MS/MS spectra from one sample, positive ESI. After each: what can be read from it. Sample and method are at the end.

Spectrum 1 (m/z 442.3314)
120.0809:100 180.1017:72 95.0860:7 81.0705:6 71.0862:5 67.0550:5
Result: C28H44NO3+; most likely C28H43NO3 as [M+H]+. No structure assigned. (p = 0.91). Retention time: 339 s.
Ranked candidates for C28H43NO3 [M+H]+: 0.12 CCCCCCCCCCCCCC=CC=CC(=O)NC(Cc1ccccc1)C(=O)OC (in silico); 0.88 none of these

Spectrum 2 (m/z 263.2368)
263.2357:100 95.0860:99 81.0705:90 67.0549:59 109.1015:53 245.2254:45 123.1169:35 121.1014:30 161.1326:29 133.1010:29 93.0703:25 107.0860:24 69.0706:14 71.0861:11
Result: [M+H]+ of 2,4,6-Tri-tert-butylphenol (C18H30O); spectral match. CC(C)(C)c1cc(C(C)(C)C)c(O)c(C(C)(C)C)c1. Retention time: 280 s.

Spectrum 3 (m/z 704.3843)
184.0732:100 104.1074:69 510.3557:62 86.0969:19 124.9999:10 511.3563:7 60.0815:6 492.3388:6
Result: Level 4: C44H50FN3O4 | [M+H]+. Retention time: 266 s.

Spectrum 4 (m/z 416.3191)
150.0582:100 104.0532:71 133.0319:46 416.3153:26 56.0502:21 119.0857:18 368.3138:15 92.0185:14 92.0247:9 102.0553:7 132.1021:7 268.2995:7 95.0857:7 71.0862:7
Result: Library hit: C(CCC)CCCCCCCCCCCCCC(=O)NC(CCSC)C(=O)O; C23H45NO3S; [M+H]+. Chain, branch and double-bond positions are not determined. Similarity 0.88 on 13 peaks. Retention time: 381 s.

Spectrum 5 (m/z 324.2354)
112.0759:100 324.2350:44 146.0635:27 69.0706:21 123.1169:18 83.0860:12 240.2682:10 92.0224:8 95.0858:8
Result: Tentative composition C19H34NOS+. (p = 0.51). Retention time: 379 s.

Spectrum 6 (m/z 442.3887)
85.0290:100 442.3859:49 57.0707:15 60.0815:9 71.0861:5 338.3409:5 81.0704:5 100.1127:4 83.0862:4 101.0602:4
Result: Ion formula C26H52NO4+; adduct and structure open. Class: Fatty Acyls. (p = 1.00). Retention time: 330 s.

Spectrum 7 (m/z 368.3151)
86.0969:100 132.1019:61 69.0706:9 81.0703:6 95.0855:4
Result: Lipid FA 16:1 amide of leucine (C22H41NO3, [M+H]+); chains and positions are not fixed. (p = 0.95). Retention time: 298 s.

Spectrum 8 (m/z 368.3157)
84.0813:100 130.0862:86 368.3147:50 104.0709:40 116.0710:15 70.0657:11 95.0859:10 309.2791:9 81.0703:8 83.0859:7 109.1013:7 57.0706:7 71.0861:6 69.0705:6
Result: Level 3: related to the [M+H]+ ion of a known compound, CCCCCCCCCCCCCCCC(=O)NC(C(=O)O)C(C)C, with +C (+12.0000 Da). So [M+H]+ of C22H41NO3. Treat the relationship as a lead only. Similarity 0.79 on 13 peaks. Retention time: 341 s.

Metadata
Species: Homo sapiens
Instrument: Q-Exactive MS
Study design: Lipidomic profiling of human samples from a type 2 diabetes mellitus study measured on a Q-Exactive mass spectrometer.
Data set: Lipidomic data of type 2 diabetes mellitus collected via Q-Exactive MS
Keywords: metabolomics
